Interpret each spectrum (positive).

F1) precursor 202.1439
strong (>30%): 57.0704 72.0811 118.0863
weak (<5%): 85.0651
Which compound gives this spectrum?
C10H20NO3+; most likely C10H19NO3 as [M+H]+. No structure assigned. Class: Carboxylic acids and derivatives. (p = 0.99). Retention 3.1 min.
Possible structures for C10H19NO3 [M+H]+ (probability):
  3-methyl-2-(2-methylbutanoylamino)butanoic acid, CCC(C)C(=O)NC(C(=O)O)C(C)C (in silico), p=7%
  CC(C)CC(=O)NC(C(=O)O)C(C)C, p=4%
  not listed, p=89%
Fragment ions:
  57.0704: C4H9+
  72.0811: C4H10N+
  118.0863: C5H12NO2+ loss of C5H8O

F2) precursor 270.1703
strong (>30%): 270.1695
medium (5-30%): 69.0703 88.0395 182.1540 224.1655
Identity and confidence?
Ion formula C14H24NO4+; adduct and structure open. (p = 0.99). Retention 2.6 min.
Possible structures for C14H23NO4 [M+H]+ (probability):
  CC(C)=CCCC(C)=CCNC(CC(=O)O)C(=O)O, p=25%
  CCCCCC=CC=CCNC(CC(=O)O)C(=O)O, p=15%
  CC1C(N(CC(=O)O)CC(=O)O)CC2CC1C2(C)C, p=4%
  not listed, p=56%
Fragment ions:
  69.0703: C5H9+
  88.0395: C3H6NO2+
  182.1540: C11H20NO+ loss of C3H4O3
  224.1655: C13H22NO2+ loss of CH2O2
  270.1695: precursor

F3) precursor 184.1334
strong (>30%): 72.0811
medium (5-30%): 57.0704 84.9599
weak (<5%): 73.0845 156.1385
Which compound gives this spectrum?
Ion formula C10H18NO2+; adduct and structure open. (p = 1.00). Retention 2.4 min.
Fragment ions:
  57.0704: C4H9+
  72.0811: C4H10N+

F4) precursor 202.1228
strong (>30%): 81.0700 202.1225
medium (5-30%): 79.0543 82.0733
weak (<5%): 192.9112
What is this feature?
Ion formula C13H16NO+; adduct and structure open. (p = 0.97). Retention 4.1 min.
Fragment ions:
  79.0543: C6H7+
  81.0700: C6H9+
  202.1225: precursor

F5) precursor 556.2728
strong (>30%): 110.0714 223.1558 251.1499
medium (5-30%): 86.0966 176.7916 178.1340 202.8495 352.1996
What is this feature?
C23H38N7O9+; most likely C23H37N7O9 as [M+H]+. No structure assigned. Class: Polypeptides. (p = 0.97). Retention 0.4 min.
Fragment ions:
  86.0966: C5H12N+
  110.0714: C5H8N3+
  178.1340: C10H16N3+
  223.1558: C11H19N4O+

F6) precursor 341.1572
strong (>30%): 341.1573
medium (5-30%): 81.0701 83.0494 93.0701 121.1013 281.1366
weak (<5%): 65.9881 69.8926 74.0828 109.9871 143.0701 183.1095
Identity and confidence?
C15H26NaO7+; most likely C15H26O7 as [M+Na]+. No structure assigned. (p = 0.95). Retention 3.8 min.
Fragment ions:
  81.0701: C6H9+
  83.0494: C5H7O+
  93.0701: C7H9+
  121.1013: C9H13+
  143.0701: C7H11O3+
  281.1366: C13H22NaO5+ loss of C2H4O2
  341.1573: precursor

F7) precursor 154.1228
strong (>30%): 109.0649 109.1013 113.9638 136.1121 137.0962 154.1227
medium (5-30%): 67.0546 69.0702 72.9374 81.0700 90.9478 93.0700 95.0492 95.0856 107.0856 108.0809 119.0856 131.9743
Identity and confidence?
Ion formula C9H16NO+; adduct and structure open. (p = 0.99). Retention 2.8 min.
Fragment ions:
  67.0546: C5H7+ loss of C4H9NO
  69.0702: C5H9+ loss of C4H7NO
  81.0700: C6H9+ loss of C3H7NO
  93.0700: C7H9+ loss of C2H7NO
  95.0492: C6H7O+ loss of C3H9N
  95.0856: C7H11+ loss of C2H5NO
  107.0856: C8H11+ loss of CH5NO
  108.0809: C7H10N+ loss of C2H6O
  109.0649: C7H9O+ loss of C2H7N
  109.1013: C8H13+ loss of CH3NO
  119.0856: C9H11+ loss of H2O + NH3
  136.1121: C9H14N+ loss of H2O
  137.0962: C9H13O+ loss of NH3
  154.1227: precursor

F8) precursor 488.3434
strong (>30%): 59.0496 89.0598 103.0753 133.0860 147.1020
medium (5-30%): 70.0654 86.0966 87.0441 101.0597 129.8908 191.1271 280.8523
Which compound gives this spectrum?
C22H50NO10+; most likely C22H46O10 as [M+NH4]+. No structure assigned. Class: Organooxygen compounds. (p = 0.98). Retention 3.5 min.
Possible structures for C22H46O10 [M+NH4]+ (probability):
  CCCOCCOCCOCCOCCOCCOCCOCCOCCOCCOC, p=28%
  COCCOCCOCCOCCOCCOCCOCCOCCOCCOC(C)C, p=11%
  not listed, p=61%
Fragment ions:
  59.0496: C3H7O+
  87.0441: C4H7O2+
  89.0598: C4H9O2+
  101.0597: C5H9O2+
  103.0753: C5H11O2+
  133.0860: C6H13O3+
  147.1020: C7H15O3+
  191.1271: C9H19O4+

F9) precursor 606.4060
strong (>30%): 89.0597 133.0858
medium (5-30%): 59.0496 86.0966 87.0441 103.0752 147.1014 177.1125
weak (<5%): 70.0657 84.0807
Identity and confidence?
C27H60NO13+; most likely C27H56O13 as [M+NH4]+. No structure assigned. Class: Organooxygen compounds. (p = 0.97). Retention 3.5 min.
Fragment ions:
  59.0496: C3H7O+
  87.0441: C4H7O2+
  89.0597: C4H9O2+
  103.0752: C5H11O2+
  133.0858: C6H13O3+
  147.1014: C7H15O3+
  177.1125: C8H17O4+

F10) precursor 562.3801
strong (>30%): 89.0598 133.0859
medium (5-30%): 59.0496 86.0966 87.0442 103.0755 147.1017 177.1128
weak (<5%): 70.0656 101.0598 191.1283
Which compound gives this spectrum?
C25H56NO12+; most likely C25H52O12 as [M+NH4]+. No structure assigned. Class: Organooxygen compounds. (p = 0.99). Retention 3.5 min.
Possible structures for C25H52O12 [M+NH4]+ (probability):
  CC(C)OCCOCCOCCOCCOCCOCCOCCOCCOCCOCCOCCO, p=6%
  CCOCCOCCOCCOCCOCCOCCOCCOCCOCCOCCOCCOC, p=5%
  CC(COCCOCCOCCOCCOCCO)OCC(C)OCC(C)OCCOCCOCCO (in silico), p=4%
  not listed, p=85%
Fragment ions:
  59.0496: C3H7O+
  87.0442: C4H7O2+
  89.0598: C4H9O2+
  103.0755: C5H11O2+
  133.0859: C6H13O3+
  147.1017: C7H15O3+
  177.1128: C8H17O4+

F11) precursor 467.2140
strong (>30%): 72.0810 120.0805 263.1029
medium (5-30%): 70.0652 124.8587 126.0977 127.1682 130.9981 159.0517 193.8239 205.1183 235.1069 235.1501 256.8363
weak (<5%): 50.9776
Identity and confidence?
C21H31N4O8+; most likely C21H30N4O8 as [M+H]+. No structure assigned. Class: Polypeptides. (p = 0.96). Retention 2.2 min.
Possible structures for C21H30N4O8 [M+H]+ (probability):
  CC(C)C(NC(=O)C(CC(=O)O)NC(=O)C(N)Cc1ccccc1)C(=O)NC(CO)C(=O)O (in silico), p=15%
  CC(C)C(NC(=O)C(Cc1ccccc1)NC(=O)C(N)CC(=O)O)C(=O)NC(CO)C(=O)O (in silico), p=5%
  not listed, p=80%
Fragment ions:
  70.0652: C4H8N+
  72.0810: C4H10N+
  120.0805: C8H10N+
  130.9981: C4H3O5+
  159.0517: C4H7N4O3+
  205.1183: C8H17N2O4+
  235.1069: C12H15N2O3+
  263.1029: C13H15N2O4+

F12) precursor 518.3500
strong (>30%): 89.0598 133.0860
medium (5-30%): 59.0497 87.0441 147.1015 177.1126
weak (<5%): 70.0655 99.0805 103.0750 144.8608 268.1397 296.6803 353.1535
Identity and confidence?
C23H52NO11+; most likely C23H48O11 as [M+NH4]+. No structure assigned. Class: Organooxygen compounds. (p = 0.96). Retention 3.4 min.
Fragment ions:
  59.0497: C3H7O+
  87.0441: C4H7O2+
  89.0598: C4H9O2+
  103.0750: C5H11O2+
  133.0860: C6H13O3+
  147.1015: C7H15O3+
  177.1126: C8H17O4+
  268.1397: C10H22NO7+

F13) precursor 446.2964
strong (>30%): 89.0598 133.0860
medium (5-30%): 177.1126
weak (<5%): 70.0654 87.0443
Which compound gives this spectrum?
C19H44NO10+; most likely C19H40O10 as [M+NH4]+. No structure assigned. Class: Organooxygen compounds. (p = 0.99). Retention 2.9 min.
Possible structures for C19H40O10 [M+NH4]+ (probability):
  nonaethylene glycol monomethyl ether, COCCOCCOCCOCCOCCOCCOCCOCCOCCO, p=30%
  OCCOCCOCCCOCCOCCOCCOCCOCCOCCO (in silico), p=3%
  not listed, p=67%
Fragment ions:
  89.0598: C4H9O2+
  133.0860: C6H13O3+
  177.1126: C8H17O4+

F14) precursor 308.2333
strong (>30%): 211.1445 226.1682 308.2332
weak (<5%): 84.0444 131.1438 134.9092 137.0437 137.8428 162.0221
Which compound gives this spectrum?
Ion formula C17H30N3O2+; adduct and structure open. This ion alone may not settle the call. (p = 0.91). Retention 3.1 min.
Fragment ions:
  84.0444: C4H6NO+
  131.1438: C8H19O+
  211.1445: C11H19N2O2+ loss of C6H11N
  308.2332: precursor

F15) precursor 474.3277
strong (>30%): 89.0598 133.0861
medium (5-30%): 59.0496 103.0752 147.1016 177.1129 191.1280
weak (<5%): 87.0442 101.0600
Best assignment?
C21H48NO10+; most likely C21H44O10 as [M+NH4]+. No structure assigned. Class: Organooxygen compounds. (p = 0.99). Retention 3.3 min.
Possible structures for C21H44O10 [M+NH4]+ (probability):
  CCOCCOCCOCCOCCOCCOCCOCCOCCOCCOC, p=12%
  not listed, p=88%
Fragment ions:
  59.0496: C3H7O+
  87.0442: C4H7O2+
  89.0598: C4H9O2+
  101.0600: C5H9O2+
  103.0752: C5H11O2+
  133.0861: C6H13O3+
  147.1016: C7H15O3+
  177.1129: C8H17O4+
  191.1280: C9H19O4+

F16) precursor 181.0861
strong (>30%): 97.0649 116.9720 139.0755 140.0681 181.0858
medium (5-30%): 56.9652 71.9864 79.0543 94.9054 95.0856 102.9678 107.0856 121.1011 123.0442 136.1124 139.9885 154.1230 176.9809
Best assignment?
Ion formula C10H13O3+; adduct and structure open. May be an in-source fragment. (p = 0.94). Retention 3.2 min.
Fragment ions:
  79.0543: C6H7+
  95.0856: C7H11+ loss of C3H2O3
  97.0649: C6H9O+ loss of C4H4O2
  107.0856: C8H11+ loss of C2H2O3
  123.0442: C7H7O2+ loss of C3H6O
  139.0755: C8H11O2+ loss of C2H2O
  181.0858: precursor

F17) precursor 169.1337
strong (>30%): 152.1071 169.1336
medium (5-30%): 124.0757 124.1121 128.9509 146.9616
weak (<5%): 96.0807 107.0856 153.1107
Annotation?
Ion formula C9H17N2O+; adduct and structure open. (p = 0.98). Retention 1.2 min.
Fragment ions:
  124.0757: C7H10NO+ loss of C2H7N
  124.1121: C8H14N+ loss of CH3NO
  152.1071: C9H14NO+ loss of NH3
  169.1336: precursor

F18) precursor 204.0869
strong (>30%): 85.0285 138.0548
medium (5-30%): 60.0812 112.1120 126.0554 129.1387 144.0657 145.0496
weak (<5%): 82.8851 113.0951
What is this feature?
Ion formula C8H14NO5+; adduct and structure open. (p = 0.99). Retention 0.7 min.
Fragment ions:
  60.0812: C3H10N+
  85.0285: C4H5O2+
  126.0554: C6H8NO2+ loss of C2H6O3
  138.0548: C7H8NO2+ loss of CH6O3
  144.0657: C6H10NO3+ loss of C2H4O2
  145.0496: C6H9O4+ loss of C2H5NO

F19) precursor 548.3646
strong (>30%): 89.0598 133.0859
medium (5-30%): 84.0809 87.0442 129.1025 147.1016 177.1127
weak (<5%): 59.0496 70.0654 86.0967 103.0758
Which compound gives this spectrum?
C24H54NO12+; most likely C24H50O12 as [M+NH4]+. No structure assigned. Class: Organooxygen compounds. (p = 0.91). Retention 3.3 min.
Possible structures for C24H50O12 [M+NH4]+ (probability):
  CCOCCOCCOCCOCCOCCOCCOCCOCCOCCOCCOCCO (in silico), p=13%
  not listed, p=87%
Fragment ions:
  87.0442: C4H7O2+
  89.0598: C4H9O2+
  133.0859: C6H13O3+
  147.1016: C7H15O3+
  177.1127: C8H17O4+

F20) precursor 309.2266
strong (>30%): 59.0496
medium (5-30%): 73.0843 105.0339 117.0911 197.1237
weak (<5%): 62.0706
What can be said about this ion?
C15H33O6+; most likely C15H32O6 as [M+H]+. No structure assigned. Class: Organooxygen compounds. (p = 0.97). Retention 3.4 min.
Possible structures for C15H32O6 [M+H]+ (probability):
  PPG (5), CC(O)COC(C)COC(C)COC(C)COC(C)CO, p=28%
  CC(O)COCC(C)OC(C)COCC(C)OC(C)CO, p=8%
  CC(O)COC(C)COCC(C)OCC(C)OCC(C)O, p=4%
  OCCCOCCCOCCCOCCCOCCCO, p=3%
  not listed, p=57%
Fragment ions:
  59.0496: C3H7O+
  105.0339: C7H5O+
  117.0911: C6H13O2+

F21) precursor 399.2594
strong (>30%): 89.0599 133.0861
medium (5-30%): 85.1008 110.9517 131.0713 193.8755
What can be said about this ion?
C18H39O9+; most likely C18H38O9 as [M+H]+. No structure assigned. Class: Organooxygen compounds. (p = 0.96). Retention 3.0 min.
Fragment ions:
  85.1008: C6H13+
  89.0599: C4H9O2+
  131.0713: C6H11O3+
  133.0861: C6H13O3+

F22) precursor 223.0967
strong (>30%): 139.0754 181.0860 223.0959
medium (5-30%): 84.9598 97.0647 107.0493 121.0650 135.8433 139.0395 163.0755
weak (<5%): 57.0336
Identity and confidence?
C12H15O4+; most likely C12H14O4 as [M+H]+. No structure assigned. (p = 0.91). Retention 3.2 min.
Fragment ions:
  57.0336: C3H5O+
  97.0647: C6H9O+
  107.0493: C7H7O+
  121.0650: C8H9O+
  139.0395: C7H7O3+ loss of C5H8O
  139.0754: C8H11O2+ loss of C4H4O2
  163.0755: C10H11O2+ loss of C2H4O2
  181.0860: C10H13O3+ loss of C2H2O
  223.0959: precursor

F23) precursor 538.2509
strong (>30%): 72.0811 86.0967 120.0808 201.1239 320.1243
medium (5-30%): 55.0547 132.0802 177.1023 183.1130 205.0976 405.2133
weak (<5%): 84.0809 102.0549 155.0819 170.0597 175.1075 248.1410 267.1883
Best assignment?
C24H36N5O9+; most likely C24H35N5O9 as [M+H]+. No structure assigned. Class: Polypeptides. (p = 0.97). Retention 2.6 min.
Fragment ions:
  55.0547: C4H7+
  72.0811: C4H10N+
  84.0809: C5H10N+
  86.0967: C5H12N+
  120.0808: C8H10N+
  132.0802: C9H10N+
  155.0819: C7H11N2O2+
  170.0597: C11H8NO+
  175.1075: C7H15N2O3+
  177.1023: C10H13N2O+
  183.1130: C9H15N2O2+
  201.1239: C9H17N2O3+
  205.0976: C11H13N2O2+
  320.1243: C15H18N3O5+

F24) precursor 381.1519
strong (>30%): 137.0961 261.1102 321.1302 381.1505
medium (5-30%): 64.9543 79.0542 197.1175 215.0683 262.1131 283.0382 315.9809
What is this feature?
C17H26NaO8+; most likely C17H26O8 as [M+Na]+. No structure assigned. Class: Carboxylic acids and derivatives. (p = 0.99). Retention 4.0 min.
Possible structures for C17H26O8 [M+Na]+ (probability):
  CCC(=O)C(OC(C)=O)C1OC(C)C(C)C(OC(C)=O)C1OC(C)=O, p=7%
  CCC1CC(COC(C)=O)C(OC(C)=O)C(OC(C)=O)C1OC(C)=O, p=6%
  not listed, p=87%
Fragment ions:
  79.0542: C6H7+
  137.0961: C9H13O+
  197.1175: C11H17O3+
  215.0683: C11H12NaO3+
  261.1102: C13H18NaO4+
  321.1302: C15H22NaO6+ loss of C2H4O2
  381.1505: precursor

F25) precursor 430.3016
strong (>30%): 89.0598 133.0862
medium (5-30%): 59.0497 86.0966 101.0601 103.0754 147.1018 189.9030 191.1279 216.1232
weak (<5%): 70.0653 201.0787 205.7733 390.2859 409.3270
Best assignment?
C19H44NO9+; most likely C19H40O9 as [M+NH4]+. No structure assigned. Class: Organooxygen compounds. (p = 0.97). Retention 3.2 min.
Fragment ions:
  59.0497: C3H7O+
  89.0598: C4H9O2+
  101.0601: C5H9O2+
  103.0754: C5H11O2+
  133.0862: C6H13O3+
  147.1018: C7H15O3+
  191.1279: C9H19O4+
  216.1232: C10H18NO4+

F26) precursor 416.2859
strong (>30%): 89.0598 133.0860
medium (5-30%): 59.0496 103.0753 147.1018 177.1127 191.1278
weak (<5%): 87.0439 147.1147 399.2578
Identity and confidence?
C18H42NO9+; most likely C18H38O9 as [M+NH4]+. No structure assigned. Class: Organooxygen compounds. (p = 0.99). Retention 3.0 min.
Possible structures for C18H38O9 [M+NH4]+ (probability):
  CC(O)COC(C)COCCOCCOCCOCCOCCOCCO (in silico), p=13%
  COCCOCCOCCOCCOCCOCCOCCOCCCO, p=5%
  COCCOCCOCCOCCOCCOCCOCCOCCOC, p=5%
  CC(CO)OCC(C)OCCOCCOCCOCCOCCOCCO (in silico), p=3%
  not listed, p=74%
Fragment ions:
  59.0496: C3H7O+
  87.0439: C4H7O2+
  89.0598: C4H9O2+
  103.0753: C5H11O2+
  133.0860: C6H13O3+
  147.1018: C7H15O3+
  177.1127: C8H17O4+
  191.1278: C9H19O4+
  399.2578: C18H39O9+ loss of NH3

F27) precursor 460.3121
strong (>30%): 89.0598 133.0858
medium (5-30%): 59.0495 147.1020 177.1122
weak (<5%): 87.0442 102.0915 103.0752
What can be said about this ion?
C20H46NO10+; most likely C20H42O10 as [M+NH4]+. No structure assigned. Class: Organooxygen compounds. (p = 0.98). Retention 3.1 min.
Possible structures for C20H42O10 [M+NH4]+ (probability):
  CC(O)COC(C)COCCOCCOCCOCCOCCOCCOCCO (in silico), p=9%
  CC(CO)OCC(C)OCCOCCOCCOCCOCCOCCOCCO (in silico), p=6%
  not listed, p=85%
Fragment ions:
  59.0495: C3H7O+
  89.0598: C4H9O2+
  103.0752: C5H11O2+
  133.0858: C6H13O3+
  147.1020: C7H15O3+
  177.1122: C8H17O4+

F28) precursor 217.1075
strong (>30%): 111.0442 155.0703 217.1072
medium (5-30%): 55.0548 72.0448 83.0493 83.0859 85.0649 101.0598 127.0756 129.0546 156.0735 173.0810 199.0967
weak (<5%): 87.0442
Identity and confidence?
Tentative composition C10H17O5+. (p = 0.85). Retention 2.8 min.
Fragment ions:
  55.0548: C4H7+
  83.0493: C5H7O+
  83.0859: C6H11+
  85.0649: C5H9O+
  87.0442: C4H7O2+
  101.0598: C5H9O2+
  111.0442: C6H7O2+
  127.0756: C7H11O2+ loss of C3H6O3
  129.0546: C6H9O3+ loss of C4H8O2
  155.0703: C8H11O3+ loss of C2H6O2
  173.0810: C8H13O4+ loss of C2H4O
  199.0967: C10H15O4+ loss of H2O
  217.1072: precursor

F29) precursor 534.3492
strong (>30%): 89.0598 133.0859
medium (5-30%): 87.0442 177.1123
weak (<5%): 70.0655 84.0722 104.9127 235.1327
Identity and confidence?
C23H52NO12+; most likely C23H48O12 as [M+NH4]+. No structure assigned. Class: Organooxygen compounds. (p = 0.98). Retention 3.1 min.
Possible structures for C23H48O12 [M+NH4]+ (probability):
  CC(O)COCCOCCOCCOCCOCCOCCOCCOCCOCCOCCO, p=30%
  COCCOCCOCCOCCOCCOCCOCCOCCOCCOCCOCCO, p=28%
  OCCCOCCOCCOCCOCCOCCOCCOCCOCCOCCOCCO, p=12%
  CC(CO)OCCOCCOCCOCCOCCOCCOCCOCCOCCOCCO (in silico), p=3%
  not listed, p=27%
Fragment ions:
  87.0442: C4H7O2+
  89.0598: C4H9O2+
  133.0859: C6H13O3+
  177.1123: C8H17O4+

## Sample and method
Organism or sample type: Mus musculus
MS platform: Q Exactive
Preparation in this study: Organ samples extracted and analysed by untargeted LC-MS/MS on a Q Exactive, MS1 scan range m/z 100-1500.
Material: lung
Sex: female
Project: ABX 3D Mouse Plates 22-28
Tags: 3DMouse
Repository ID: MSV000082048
